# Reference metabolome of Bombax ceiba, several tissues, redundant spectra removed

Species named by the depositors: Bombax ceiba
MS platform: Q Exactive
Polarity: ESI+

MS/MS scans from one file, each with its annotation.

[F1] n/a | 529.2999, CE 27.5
mz:349.2370 | intensity:999 | annotation:C21H33O4+ / mz:275.2002 | intensity:875 | annotation:C18H27O2+ / mz:81.0705 | intensity:692 | annotation:C6H9+ / mz:67.0549 | intensity:483 | annotation:C5H7+ / mz:105.0701 | intensity:448 | annotation:C8H9+ / mz:95.0860 | intensity:353 | annotation:C7H11+ / mz:79.0549 | intensity:342 | annotation:C6H7+ / mz:93.0703 | intensity:336 | annotation:C7H9+ / mz:91.0547 | intensity:268 | annotation:C7H7+ / mz:119.0856 | intensity:240 | annotation:C9H11+
Annotation: Composition C27H45O10+; not identified further.
Ranked candidates for C27H44O10 [M+H]+: CCC=CCC1C(=O)C=CC1CCCCCCCC(=O)OCC(O)COC1OC(CO)C(O)C(O)C1O, p=0.11 | other, p=0.89

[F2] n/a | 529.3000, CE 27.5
mz:293.2106 | intensity:999 | annotation:C18H29O3+ / mz:349.2365 | intensity:632 / mz:275.2000 | intensity:519 | annotation:C18H27O2+ / mz:81.0705 | intensity:400 | annotation:C6H9+ / mz:67.0550 | intensity:318 | annotation:C5H7+ / mz:105.0700 | intensity:300 | annotation:C8H9+ / mz:79.0548 | intensity:254 | annotation:C6H7+ / mz:91.0548 | intensity:248 | annotation:C7H7+ / mz:81.0342 | intensity:245 | annotation:C5H5O+ / mz:367.2486 | intensity:230 | annotation:C21H35O5+
Annotation: Composition C27H45O10+; not identified further.

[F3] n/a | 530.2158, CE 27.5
mz:189.0326 | intensity:999 | annotation:C6H9N2O3S+ / mz:179.0483 | intensity:937 | annotation:C5H11N2O3S+ / mz:76.0222 | intensity:733 | annotation:C2H6NS+ / mz:101.0059 | intensity:533 | annotation:C4H5OS+ / mz:167.0702 | intensity:424 | annotation:C9H11O3+ / mz:308.0907 | intensity:424 | annotation:C10H18N3O6S+ / mz:143.0273 | intensity:420 | annotation:C5H7N2OS+ / mz:162.0218 | intensity:391 | annotation:C5H8NO3S+ / mz:72.0815 | intensity:330 | annotation:C4H10N+ / mz:116.0166 | intensity:302 | annotation:C4H6NOS+
Annotation: Likely formula C23H35N3O9S ([M+H]+, ion C23H36N3O9S+). Likely class: Carboxylic acids and derivatives.

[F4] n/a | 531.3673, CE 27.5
mz:513.3568 | intensity:999 | annotation:C32H49O5+ / mz:67.0549 | intensity:607 | annotation:C5H7+ / mz:531.3673 | intensity:579 | annotation:C32H51O6+ (precursor) / mz:93.0703 | intensity:563 | annotation:C7H9+ / mz:81.0704 | intensity:555 | annotation:C6H9+ / mz:79.0548 | intensity:495 | annotation:C6H7+ / mz:105.0701 | intensity:492 | annotation:C8H9+ / mz:145.1010 | intensity:471 | annotation:C11H13+ / mz:91.0546 | intensity:448 | annotation:C7H7+ / mz:119.0855 | intensity:435 | annotation:C9H11+
Annotation: Composition C32H51O6+; not identified further.

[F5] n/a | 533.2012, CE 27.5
mz:167.0702 | intensity:999 | annotation:C9H11O3+ / mz:175.0753 | intensity:209 | annotation:C11H11O2+ / mz:187.0752 | intensity:189 | annotation:C12H11O2+ / mz:341.1378 | intensity:189 | annotation:C20H21O5+ / mz:107.0494 | intensity:135 | annotation:C7H7O+ / mz:133.1011 | intensity:115 | annotation:C10H13+ / mz:353.1383 | intensity:98 | annotation:C21H21O5+ / mz:321.1122 | intensity:92 | annotation:C20H17O4+ / mz:161.0594 | intensity:87 | annotation:C10H9O2+ / mz:199.0751 | intensity:85 | annotation:C13H11O2+
Annotation: Composition C27H33O11+; not identified further.

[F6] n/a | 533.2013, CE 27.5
mz:167.0702 | intensity:999 | annotation:C9H11O3+ / mz:175.0752 | intensity:370 | annotation:C11H11O2+ / mz:353.1375 | intensity:234 / mz:341.1373 | intensity:182 / mz:107.0496 | intensity:160 | annotation:C7H7O+ / mz:85.0290 | intensity:159 | annotation:C4H5O2+ / mz:321.1110 | intensity:156 / mz:187.0752 | intensity:149 | annotation:C12H11O2+ / mz:199.0749 | intensity:147 | annotation:C13H11O2+ / mz:193.0857 | intensity:143 | annotation:C11H13O3+
Annotation: Composition C27H33O11+; not identified further.

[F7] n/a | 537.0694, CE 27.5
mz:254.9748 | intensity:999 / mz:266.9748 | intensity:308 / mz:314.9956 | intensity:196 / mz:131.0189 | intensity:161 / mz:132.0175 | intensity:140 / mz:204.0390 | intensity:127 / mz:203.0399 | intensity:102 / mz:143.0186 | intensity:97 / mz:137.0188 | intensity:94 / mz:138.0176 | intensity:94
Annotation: Unknown.

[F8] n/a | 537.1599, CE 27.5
mz:297.0390 | intensity:999 | annotation:C16H9O6+ / mz:327.0497 | intensity:416 | annotation:C17H11O7+ / mz:315.0495 | intensity:341 | annotation:C16H11O7+ / mz:285.0390 | intensity:320 | annotation:C15H9O6+ / mz:441.1181 | intensity:231 | annotation:C23H21O9+ / mz:381.0595 | intensity:219 / mz:284.0315 | intensity:176 | annotation:C15H8O6+• / mz:311.0545 | intensity:171 | annotation:C17H11O6+ / mz:369.0591 | intensity:170 / mz:341.0652 | intensity:152 | annotation:C18H13O7+
Annotation: Likely formula C25H28O13 ([M+H]+, ion C25H29O13+).

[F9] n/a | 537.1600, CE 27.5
mz:387.1071 | intensity:999 | annotation:C20H19O8+ / mz:441.1178 | intensity:642 | annotation:C23H21O9+ / mz:417.1177 | intensity:622 | annotation:C21H21O9+ / mz:273.0390 | intensity:567 | annotation:C14H9O6+ / mz:501.1389 | intensity:379 | annotation:C25H25O11+ / mz:483.1281 | intensity:325 | annotation:C25H23O10+ / mz:303.0497 | intensity:274 | annotation:C15H11O7+ / mz:471.1285 | intensity:228 | annotation:C24H23O10+ / mz:519.1498 | intensity:218 | annotation:C25H27O12+ / mz:299.0541 | intensity:217
Annotation: Likely formula C25H28O13 ([M+H]+, ion C25H29O13+).

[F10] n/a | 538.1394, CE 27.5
mz:84.0449 | intensity:999 | annotation:C4H6NO+ / mz:290.0866 | intensity:641 | annotation:C11H16NO8+ / mz:126.0550 | intensity:605 | annotation:C6H8NO2+ / mz:85.0289 | intensity:437 | annotation:C4H5O2+ / mz:127.0390 | intensity:254 | annotation:C6H7O3+ / mz:81.0340 | intensity:249 | annotation:C5H5O+ / mz:69.0342 | intensity:248 | annotation:C4H5O+ / mz:272.0763 | intensity:228 | annotation:C11H14NO7+ / mz:109.0286 | intensity:226 | annotation:C6H5O2+ / mz:87.0081 | intensity:133 | annotation:C3H3O3+
Annotation: Best ion formula, uncertain: C20H28NO16+.

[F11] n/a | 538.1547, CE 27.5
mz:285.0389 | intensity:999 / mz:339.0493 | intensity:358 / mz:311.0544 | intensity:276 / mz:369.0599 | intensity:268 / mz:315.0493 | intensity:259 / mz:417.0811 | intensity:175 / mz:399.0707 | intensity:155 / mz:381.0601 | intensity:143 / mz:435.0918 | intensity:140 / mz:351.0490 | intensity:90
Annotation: No annotation.

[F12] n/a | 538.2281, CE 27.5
mz:137.0595 | intensity:999 | annotation:C8H9O2+ / mz:311.1273 | intensity:261 | annotation:C19H19O4+ / mz:175.0752 | intensity:242 | annotation:C11H11O2+ / mz:161.0596 | intensity:167 | annotation:C10H9O2+ / mz:251.1064 | intensity:114 | annotation:C17H15O2+ / mz:279.1011 | intensity:86 | annotation:C18H15O3+ / mz:323.1271 | intensity:79 / mz:187.0747 | intensity:76 | annotation:C12H11O2+ / mz:219.0799 | intensity:65 | annotation:C16H11O+ / mz:341.1387 | intensity:57 | annotation:C20H21O5+
Annotation: Tentative: Dehydrodiconiferyl alcohol 4-O-beta-D-glucopyranoside (C26H32O11, [M+NH4]+), COc1cc(C2Oc3c(OC)cc(C=CCO)cc3C2CO)ccc1OC1OC(CO)C(O)C(O)C1O, or a close isomer.

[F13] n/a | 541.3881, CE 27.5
mz:541.3900 | intensity:999 | annotation:C34H53O5+ (precursor) / mz:67.0550 | intensity:389 | annotation:C5H7+ / mz:93.0704 | intensity:365 | annotation:C7H9+ / mz:81.0705 | intensity:357 | annotation:C6H9+ / mz:79.0549 | intensity:340 | annotation:C6H7+ / mz:91.0546 | intensity:309 | annotation:C7H7+ / mz:105.0701 | intensity:252 | annotation:C8H9+ / mz:143.0854 | intensity:231 | annotation:C11H11+ / mz:145.1011 | intensity:229 | annotation:C11H13+ / mz:55.0551 | intensity:224 | annotation:C4H7+
Annotation: Composition C34H53O5+; not identified further.

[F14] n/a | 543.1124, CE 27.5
mz:121.0285 | intensity:999 | annotation:C7H5O2+ / mz:285.0390 | intensity:671 | annotation:C15H9O6+ / mz:257.0442 | intensity:206 / mz:303.0495 | intensity:200 | annotation:C15H11O7+ / mz:273.0390 | intensity:116 | annotation:C14H9O6+ / mz:327.0492 | intensity:71 / mz:369.0601 | intensity:53 | annotation:C19H13O8+ / mz:283.0806 | intensity:49 / mz:405.0804 | intensity:45 / mz:65.0393 | intensity:41 | annotation:C5H5+
Annotation: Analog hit: 3-[2-O-(4-Hydroxybenzoyl)-beta-D-glucopyranosyl]-2,4,4',6-tetrahydroxybenzophenone | O=C(OC1C(c2c(O)cc(O)c(C(=O)c3ccc(O)cc3)c2O)OC(CO)C(O)C1O)c1ccc(O)cc1 | [M+H]+ | delta +13.9793 | +O -H2. So [M+H]+ of C26H22O13. Likely change: CH2 oxidized to a carbonyl. Treat the relationship as a lead only.

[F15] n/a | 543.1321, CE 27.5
mz:543.1316 | intensity:999 | annotation:C21H28NaO15+ (precursor) / mz:381.0788 | intensity:172 | annotation:C15H18NaO10+ / mz:363.0695 | intensity:19 | annotation:C15H16NaO9+ / mz:160.0129 | intensity:10 / mz:245.0518 | intensity:9 / mz:62.0803 | intensity:7 / mz:161.0291 | intensity:7 / mz:241.1952 | intensity:7
Annotation: Likely formula C21H28O15 ([M+Na]+, ion C21H28NaO15+).

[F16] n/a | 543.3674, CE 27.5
mz:81.0704 | intensity:999 | annotation:C6H9+ / mz:275.2003 | intensity:657 | annotation:C18H27O2+ / mz:543.3672 | intensity:655 | annotation:C33H51O6+ (precursor) / mz:79.0548 | intensity:496 | annotation:C6H7+ / mz:67.0549 | intensity:408 | annotation:C5H7+ / mz:93.0703 | intensity:364 | annotation:C7H9+ / mz:91.0546 | intensity:324 | annotation:C7H7+ / mz:105.0701 | intensity:290 | annotation:C8H9+ / mz:109.0650 | intensity:286 | annotation:C7H9O+ / mz:119.0856 | intensity:241 | annotation:C9H11+
Annotation: Composition C33H51O6+; not identified further.

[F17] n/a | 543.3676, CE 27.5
mz:227.1274 | intensity:999 | annotation:C12H19O4+ / mz:93.0703 | intensity:613 | annotation:C7H9+ / mz:543.3675 | intensity:579 | annotation:C33H51O6+ (precursor) / mz:163.1116 | intensity:519 | annotation:C11H15O+ / mz:79.0548 | intensity:509 | annotation:C6H7+ / mz:135.1167 | intensity:492 | annotation:C10H15+ / mz:95.0859 | intensity:485 | annotation:C7H11+ / mz:67.0549 | intensity:430 | annotation:C5H7+ / mz:107.0857 | intensity:410 | annotation:C8H11+ / mz:81.0704 | intensity:398 | annotation:C6H9+
Annotation: Composition C33H51O6+; not identified further.

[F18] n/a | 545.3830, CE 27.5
mz:545.3828 | intensity:999 | annotation:C33H53O6+ (precursor) / mz:81.0705 | intensity:908 | annotation:C6H9+ / mz:67.0550 | intensity:841 | annotation:C5H7+ / mz:93.0703 | intensity:695 | annotation:C7H9+ / mz:79.0548 | intensity:678 | annotation:C6H7+ / mz:91.0546 | intensity:574 | annotation:C7H7+ / mz:527.3732 | intensity:500 | annotation:C33H51O5+ / mz:95.0860 | intensity:480 | annotation:C7H11+ / mz:55.0550 | intensity:449 | annotation:C4H7+ / mz:105.0701 | intensity:433 | annotation:C8H9+
Annotation: Composition C33H53O6+; not identified further.

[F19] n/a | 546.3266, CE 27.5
mz:349.2368 | intensity:999 | annotation:C21H33O4+ / mz:81.0704 | intensity:574 | annotation:C6H9+ / mz:275.2004 | intensity:430 | annotation:C18H27O2+ / mz:67.0550 | intensity:393 | annotation:C5H7+ / mz:105.0702 | intensity:341 | annotation:C8H9+ / mz:91.0546 | intensity:311 | annotation:C7H7+ / mz:93.0702 | intensity:301 | annotation:C7H9+ / mz:79.0548 | intensity:299 | annotation:C6H7+ / mz:133.1012 | intensity:258 | annotation:C10H13+ / mz:119.0855 | intensity:239 | annotation:C9H11+
Annotation: Likely formula C27H44O10 ([M+NH4]+, ion C27H48NO10+).

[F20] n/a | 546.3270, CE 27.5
mz:349.2367 | intensity:999 | annotation:C21H33O4+ / mz:275.2002 | intensity:582 | annotation:C18H27O2+ / mz:81.0705 | intensity:274 | annotation:C6H9+ / mz:367.2474 | intensity:247 | annotation:C21H35O5+ / mz:105.0702 | intensity:213 | annotation:C8H9+ / mz:67.0548 | intensity:210 | annotation:C5H7+ / mz:93.0705 | intensity:201 | annotation:C7H9+ / mz:79.0547 | intensity:183 | annotation:C6H7+ / mz:131.0856 | intensity:178 | annotation:C10H11+ / mz:95.0860 | intensity:156 | annotation:C7H11+
Annotation: Likely formula C27H44O10 ([M+NH4]+, ion C27H48NO10+).

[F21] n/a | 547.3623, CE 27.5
mz:133.1011 | intensity:999 | annotation:C10H13+ / mz:91.0546 | intensity:760 | annotation:C7H7+ / mz:81.0704 | intensity:708 | annotation:C6H9+ / mz:67.0550 | intensity:706 | annotation:C5H7+ / mz:253.1431 | intensity:704 | annotation:C14H21O4+ / mz:105.0702 | intensity:699 | annotation:C8H9+ / mz:259.2054 | intensity:648 | annotation:C18H27O+ / mz:109.1014 | intensity:602 | annotation:C8H13+ / mz:107.0858 | intensity:533 | annotation:C8H11+ / mz:93.0703 | intensity:528 | annotation:C7H9+
Annotation: Composition C32H51O7+; not identified further.

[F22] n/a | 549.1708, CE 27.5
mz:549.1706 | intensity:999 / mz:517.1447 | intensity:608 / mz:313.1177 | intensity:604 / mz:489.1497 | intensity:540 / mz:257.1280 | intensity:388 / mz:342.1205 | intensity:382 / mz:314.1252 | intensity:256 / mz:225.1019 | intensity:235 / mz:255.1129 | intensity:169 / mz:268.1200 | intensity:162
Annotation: No annotation.

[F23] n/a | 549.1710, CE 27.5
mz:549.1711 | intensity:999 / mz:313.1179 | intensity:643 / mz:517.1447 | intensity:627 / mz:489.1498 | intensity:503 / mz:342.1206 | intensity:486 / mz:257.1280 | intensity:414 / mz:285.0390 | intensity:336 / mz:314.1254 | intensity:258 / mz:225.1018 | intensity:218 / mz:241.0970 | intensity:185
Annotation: Unassigned.

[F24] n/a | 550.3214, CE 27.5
mz:167.0702 | intensity:999 | annotation:C9H11O3+ / mz:93.0703 | intensity:827 | annotation:C7H9+ / mz:135.1168 | intensity:536 | annotation:C10H15+ / mz:109.1014 | intensity:465 | annotation:C8H13+ / mz:137.0596 | intensity:448 | annotation:C8H9O2+ / mz:81.0705 | intensity:406 | annotation:C6H9+ / mz:107.0859 | intensity:368 | annotation:C8H11+ / mz:95.0858 | intensity:331 | annotation:C7H11+ / mz:105.0702 | intensity:295 | annotation:C8H9+ / mz:91.0546 | intensity:293 | annotation:C7H7+
Annotation: Likely formula C26H44O11 ([M+NH4]+, ion C26H48NO11+).

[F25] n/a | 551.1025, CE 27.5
mz:285.0389 | intensity:999 | annotation:C15H9O6+ / mz:257.0441 | intensity:586 | annotation:C14H9O5+ / mz:303.0494 | intensity:481 | annotation:C15H11O7+ / mz:431.0603 | intensity:213 | annotation:C20H15O11+ / mz:273.0387 | intensity:174 / mz:101.0236 | intensity:156 / mz:73.0291 | intensity:143 / mz:55.0187 | intensity:97 / mz:85.0289 | intensity:90 | annotation:C4H5O2+ / mz:211.0388 | intensity:77
Annotation: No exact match. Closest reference: 2'-O-Acetylmangiferin, CC(=O)OC1C(c2c(O)cc3oc4cc(O)c(O)cc4c(=O)c3c2O)OC(CO)C(O)C1O ([M+H]+ 465.1028), shifted by +86.0004 (+C3H2O3). So [M+H]+ of C24H22O15. The scaffold is a hypothesis.

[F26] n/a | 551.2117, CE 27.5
mz:161.0596 | intensity:999 | annotation:C10H9O2+ / mz:105.0701 | intensity:637 | annotation:C8H9+ / mz:191.0700 | intensity:616 | annotation:C11H11O3+ / mz:133.0647 | intensity:579 | annotation:C9H9O+ / mz:193.0858 | intensity:361 | annotation:C11H13O3+ / mz:103.0545 | intensity:250 | annotation:C8H7+ / mz:115.0544 | intensity:150 | annotation:C9H7+ / mz:131.0490 | intensity:136 | annotation:C9H7O+ / mz:163.0750 | intensity:118 | annotation:C10H11O2+ / mz:148.0520 | intensity:82
Annotation: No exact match. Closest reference: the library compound, COc1ccc(C(OC2OC(CO)C(O)C(O)C2O)C(CO)Oc2ccc(C=CCO)cc2OC)cc1O ([M+H-H2O]+ 521.2017), shifted by +30.0106 (+CH2O). Ion formula C27H35O12+. Treat the relationship as a lead only.

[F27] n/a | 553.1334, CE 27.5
mz:121.0285 | intensity:999 | annotation:C7H5O2+ / mz:295.0598 | intensity:676 | annotation:C17H11O5+ / mz:313.0701 | intensity:382 | annotation:C17H13O6+ / mz:283.0584 | intensity:194 / mz:267.0649 | intensity:146 | annotation:C16H11O4+ / mz:415.1022 | intensity:131 | annotation:C21H19O9+ / mz:337.0701 | intensity:93 | annotation:C19H13O6+ / mz:433.1115 | intensity:88 / mz:309.0755 | intensity:72 | annotation:C18H13O5+ / mz:379.0813 | intensity:51 | annotation:C21H15O7+
Annotation: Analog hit: Vitexin 2''-O-p-coumarate | O=C(C=Cc1ccc(O)cc1)OC1C(c2c(O)cc(O)c3c(=O)cc(-c4ccc(O)cc4)oc23)OC(CO)C(O)C1O | [M+H]+ | delta -26.0157 | -C2H2. So [M+H]+ of C28H24O12. Probably C2H2 fewer; the site is not known. The link is tentative.

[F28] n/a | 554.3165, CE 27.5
mz:253.2157 | intensity:999 | annotation:C16H29O2+ / mz:271.2267 | intensity:818 | annotation:C16H31O3+ / mz:85.0288 | intensity:680 | annotation:C4H5O2+ / mz:69.0705 | intensity:573 | annotation:C5H9+ / mz:235.2053 | intensity:557 | annotation:C16H27O+ / mz:81.0704 | intensity:548 | annotation:C6H9+ / mz:127.0390 | intensity:541 | annotation:C6H7O3+ / mz:95.0858 | intensity:539 | annotation:C7H11+ / mz:217.1939 | intensity:423 / mz:97.1015 | intensity:362 | annotation:C7H13+
Annotation: Composition C25H48NO12+; not identified further.

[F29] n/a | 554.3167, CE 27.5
mz:253.2159 | intensity:999 | annotation:C16H29O2+ / mz:271.2267 | intensity:684 | annotation:C16H31O3+ / mz:85.0290 | intensity:627 | annotation:C4H5O2+ / mz:235.2052 | intensity:480 | annotation:C16H27O+ / mz:69.0706 | intensity:471 | annotation:C5H9+ / mz:81.0704 | intensity:439 | annotation:C6H9+ / mz:95.0860 | intensity:413 | annotation:C7H11+ / mz:97.1016 | intensity:404 | annotation:C7H13+ / mz:127.0389 | intensity:390 | annotation:C6H7O3+ / mz:217.1953 | intensity:327 | annotation:C16H25+
Annotation: Likely formula C25H44O12 ([M+NH4]+, ion C25H48NO12+).

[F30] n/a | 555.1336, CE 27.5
mz:273.0388 | intensity:999 | annotation:C14H9O6+ / mz:303.0493 | intensity:663 / mz:405.0807 | intensity:285 / mz:327.0490 | intensity:267 / mz:73.0290 | intensity:240 | annotation:C3H5O2+ / mz:357.0602 | intensity:203 | annotation:C18H13O8+ / mz:387.0702 | intensity:195 / mz:369.0600 | intensity:167 / mz:257.0439 | intensity:165 | annotation:C14H9O5+ / mz:299.0536 | intensity:164
Annotation: Likely formula C24H26O15 ([M+H]+, ion C24H27O15+).

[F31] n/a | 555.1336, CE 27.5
mz:303.0495 | intensity:999 | annotation:C15H11O7+ / mz:273.0388 | intensity:761 | annotation:C14H9O6+ / mz:405.0812 | intensity:311 | annotation:C19H17O10+ / mz:327.0493 | intensity:286 | annotation:C17H11O7+ / mz:257.0441 | intensity:235 | annotation:C14H9O5+ / mz:73.0291 | intensity:191 | annotation:C3H5O2+ / mz:299.0540 | intensity:170 / mz:357.0603 | intensity:163 | annotation:C18H13O8+ / mz:369.0605 | intensity:151 / mz:285.0391 | intensity:146 | annotation:C15H9O6+
Annotation: Likely formula C24H26O15 ([M+H]+, ion C24H27O15+). Likely class: Benzopyrans.

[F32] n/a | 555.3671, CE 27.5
mz:81.0704 | intensity:999 | annotation:C6H9+ / mz:79.0548 | intensity:719 | annotation:C6H7+ / mz:275.2002 | intensity:699 | annotation:C18H27O2+ / mz:91.0546 | intensity:643 | annotation:C7H7+ / mz:105.0701 | intensity:638 | annotation:C8H9+ / mz:555.3672 | intensity:604 | annotation:C34H51O6+ (precursor) / mz:67.0549 | intensity:601 | annotation:C5H7+ / mz:93.0703 | intensity:529 | annotation:C7H9+ / mz:119.0856 | intensity:410 | annotation:C9H11+ / mz:95.0859 | intensity:388 | annotation:C7H11+
Annotation: Composition C34H51O6+; not identified further.

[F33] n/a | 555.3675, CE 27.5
mz:275.2003 | intensity:999 | annotation:C18H27O2+ / mz:91.0547 | intensity:826 | annotation:C7H7+ / mz:105.0702 | intensity:820 | annotation:C8H9+ / mz:81.0705 | intensity:803 | annotation:C6H9+ / mz:79.0548 | intensity:772 | annotation:C6H7+ / mz:67.0550 | intensity:693 | annotation:C5H7+ / mz:93.0704 | intensity:599 | annotation:C7H9+ / mz:555.3679 | intensity:511 | annotation:C34H51O6+ (precursor) / mz:119.0857 | intensity:508 | annotation:C9H11+ / mz:97.0652 | intensity:499 | annotation:C6H9O+
Annotation: Composition C34H51O6+; not identified further.

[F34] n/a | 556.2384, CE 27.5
mz:137.0595 | intensity:999 | annotation:C8H9O2+ / mz:187.0752 | intensity:371 | annotation:C12H11O2+ / mz:175.0752 | intensity:325 | annotation:C11H11O2+ / mz:131.0490 | intensity:292 | annotation:C9H7O+ / mz:189.0907 | intensity:290 | annotation:C12H13O2+ / mz:157.0647 | intensity:206 | annotation:C11H9O+ / mz:129.0698 | intensity:196 | annotation:C10H9+ / mz:311.1269 | intensity:190 / mz:274.0423 | intensity:175 / mz:341.1379 | intensity:175
Annotation: Composition C26H38NO12+; not identified further. Likely class: Lignan glycosides.

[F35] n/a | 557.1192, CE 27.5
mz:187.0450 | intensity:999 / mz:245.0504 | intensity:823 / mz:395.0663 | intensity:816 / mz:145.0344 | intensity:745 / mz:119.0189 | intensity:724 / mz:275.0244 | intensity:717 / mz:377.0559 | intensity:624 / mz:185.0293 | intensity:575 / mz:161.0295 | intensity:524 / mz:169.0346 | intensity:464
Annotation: Unassigned.

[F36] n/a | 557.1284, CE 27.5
mz:121.0285 | intensity:999 | annotation:C7H5O2+ / mz:299.0544 | intensity:538 | annotation:C16H11O6+ / mz:271.0597 | intensity:243 | annotation:C15H11O5+ / mz:317.0651 | intensity:224 | annotation:C16H13O7+ / mz:287.0544 | intensity:109 | annotation:C15H11O6+ / mz:256.0363 | intensity:69 / mz:341.0650 | intensity:57 | annotation:C18H13O7+ / mz:284.0311 | intensity:55 / mz:65.0393 | intensity:42 | annotation:C5H5+ / mz:283.0809 | intensity:42 | annotation:C13H15O7+
Annotation: Likely formula C27H24O13 ([M+H]+, ion C27H25O13+). Likely class: Benzopyrans.
Ranked candidates for C27H24O13 [M+H]+: COc1cc2c(=O)c3c(O)c(C4OC(CO)C(O)C(O)C4OC(=O)c4ccc(O)cc4)c(O)cc3oc2cc1O (in silico), p=0.17 | other, p=0.83

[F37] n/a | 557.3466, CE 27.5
mz:557.3463 | intensity:999 | annotation:C33H49O7+ (precursor) / mz:539.3362 | intensity:844 | annotation:C33H47O6+ / mz:67.0549 | intensity:585 | annotation:C5H7+ / mz:465.3002 | intensity:585 | annotation:C30H41O4+ / mz:81.0704 | intensity:582 | annotation:C6H9+ / mz:529.3521 | intensity:524 | annotation:C32H49O6+ / mz:79.0548 | intensity:490 | annotation:C6H7+ / mz:55.0550 | intensity:475 | annotation:C4H7+ / mz:91.0546 | intensity:449 | annotation:C7H7+ / mz:93.0703 | intensity:427 | annotation:C7H9+
Annotation: Composition C33H49O7+; not identified further.

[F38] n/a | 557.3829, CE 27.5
mz:539.3729 | intensity:999 | annotation:C34H51O5+ / mz:81.0704 | intensity:519 | annotation:C6H9+ / mz:557.3851 | intensity:511 | annotation:C34H53O6+ (precursor) / mz:67.0549 | intensity:507 | annotation:C5H7+ / mz:79.0548 | intensity:458 | annotation:C6H7+ / mz:91.0547 | intensity:454 | annotation:C7H7+ / mz:105.0702 | intensity:428 | annotation:C8H9+ / mz:93.0703 | intensity:414 | annotation:C7H9+ / mz:95.0859 | intensity:366 | annotation:C7H11+ / mz:131.0854 | intensity:363 | annotation:C10H11+
Annotation: Composition C34H53O6+; not identified further.
